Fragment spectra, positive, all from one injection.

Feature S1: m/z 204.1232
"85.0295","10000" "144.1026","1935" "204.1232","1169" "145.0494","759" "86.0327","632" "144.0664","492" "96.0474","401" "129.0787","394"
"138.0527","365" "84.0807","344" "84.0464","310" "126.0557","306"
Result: Level 2: Acetylcarnitine | C9H18NO4 | [M]+ | O=C(O)CC(C[N+](C)(C)C)OC(C)=O Lipid shorthand: CAR 2:0. It comes off at 0.3 min.
Peak formulas, by exact mass: 204.1232: C9H18NO4+ (precursor) | 145.0494: C6H9O4+ from *CC(CC(=O)O)OC(C)=O | 144.1026: C7H14NO2+ (C2H4O2 lost) | 85.0295: C4H5O2+ acylcarnitine marker

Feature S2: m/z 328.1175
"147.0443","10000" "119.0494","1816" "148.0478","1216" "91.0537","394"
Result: Neutral formula C18H17NO5 ([M+H]+); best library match N-Coumaroyltyrosine, SMILES c1(O)ccc(CC(N=C(O)C=Cc2ccc(O)cc2)C(=O)O)cc1. Ambiguous: O=C(CCc1ccc(O)cc1)N=C(Cc1ccc(O)cc1)C(=O)O fits too. It comes off at 4.0 min.
Peak formulas, by exact mass: 147.0443: C9H7O2+ | 119.0494: C8H7O+ | 91.0537: C7H7+

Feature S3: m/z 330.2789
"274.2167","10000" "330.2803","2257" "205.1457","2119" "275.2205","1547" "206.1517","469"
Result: The ion is C22H36NO+. It comes off at 5.6 min.
Peak formulas, by exact mass: 330.2803: C22H36NO+ (precursor) | 274.2167: C18H28NO+ (C4H8 lost) | 205.1457: C13H19NO+•

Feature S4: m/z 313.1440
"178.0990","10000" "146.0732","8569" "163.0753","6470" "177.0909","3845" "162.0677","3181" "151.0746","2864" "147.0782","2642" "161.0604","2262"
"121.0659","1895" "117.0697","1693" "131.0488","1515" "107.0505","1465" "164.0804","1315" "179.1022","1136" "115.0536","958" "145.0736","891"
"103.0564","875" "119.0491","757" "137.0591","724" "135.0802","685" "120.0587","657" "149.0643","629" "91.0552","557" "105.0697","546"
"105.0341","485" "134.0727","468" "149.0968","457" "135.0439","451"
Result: The ion is C19H21O4+. It comes off at 5.7 min.
Peak formulas, by exact mass: 178.0990: C11H14O2+• | 177.0909: C11H13O2+ | 163.0753: C10H11O2+ | 162.0677: C10H10O2+• | 161.0604: C10H9O2+ | 149.0968: C10H13O+ | 146.0732: C10H10O+• | 137.0591: C8H9O2+ | 135.0802: C9H11O+ | 135.0439: C8H7O2+ | 131.0488: C9H7O+ | 121.0659: C8H9O+ | 119.0491: C8H7O+ | 117.0697: C9H9+ | 115.0536: C9H7+ | 105.0697: C8H9+ | 105.0341: C7H5O+ | 91.0552: C7H7+

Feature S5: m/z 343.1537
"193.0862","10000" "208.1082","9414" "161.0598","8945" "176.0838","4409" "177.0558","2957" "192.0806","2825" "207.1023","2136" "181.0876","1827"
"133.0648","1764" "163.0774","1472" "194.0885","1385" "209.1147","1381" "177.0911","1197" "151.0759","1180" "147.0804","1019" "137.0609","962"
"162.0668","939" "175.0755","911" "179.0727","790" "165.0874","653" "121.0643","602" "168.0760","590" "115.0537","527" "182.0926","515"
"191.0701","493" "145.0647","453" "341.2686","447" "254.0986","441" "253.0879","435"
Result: The ion is C20H23O5+. It comes off at 5.7 min.
Peak formulas, by exact mass: 207.1023: C12H15O3+ | 193.0862: C11H13O3+ | 191.0701: C11H11O3+ | 177.0911: C11H13O2+ | 177.0558: C10H9O3+ | 176.0838: C11H12O2+• | 175.0755: C11H11O2+ | 161.0598: C10H9O2+ | 151.0759: C9H11O2+ | 147.0804: C10H11O+ | 145.0647: C10H9O+ | 137.0609: C8H9O2+ | 133.0648: C9H9O+ | 121.0643: C8H9O+ | 115.0537: C9H7+

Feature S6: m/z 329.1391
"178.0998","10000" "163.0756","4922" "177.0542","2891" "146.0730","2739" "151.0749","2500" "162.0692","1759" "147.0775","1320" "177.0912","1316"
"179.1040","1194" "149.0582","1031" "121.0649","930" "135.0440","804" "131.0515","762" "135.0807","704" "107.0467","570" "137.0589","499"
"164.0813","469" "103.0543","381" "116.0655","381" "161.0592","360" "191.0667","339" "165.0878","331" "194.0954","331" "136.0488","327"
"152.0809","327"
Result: The ion is C19H21O5+. It comes off at 6.2 min.
Ranked candidates: Kadsurenin M, COc1ccc(C2Oc3c(OC)cc(C=O)cc3C2C)cc1OC as [M+H]+: 0.05 | COc1ccc(C2Oc3cc(C(C)=O)ccc3OC2C)cc1OC as [M+H]+ (in silico): 0.04 | COc1ccc(C(O)C(C)Oc2ccc(C=O)cc2OC)cc1OC as [M+H-H2O]+ (in silico): 0.03 | not listed: 0.88
Peak formulas, by exact mass: 178.0998: C11H14O2+• | 177.0912: C11H13O2+ | 177.0542: C10H9O3+ | 163.0756: C10H11O2+ | 151.0749: C9H11O2+ | 146.0730: C10H10O+• | 135.0807: C9H11O+ | 135.0440: C8H7O2+ | 121.0649: C8H9O+

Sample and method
Source given for the study: food metagenome
MS platform: maXis
Method: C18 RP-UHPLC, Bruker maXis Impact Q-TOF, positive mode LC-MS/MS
Material: food and beverage
Extract: ethanol
Study: Global Foodomics dataset 3500
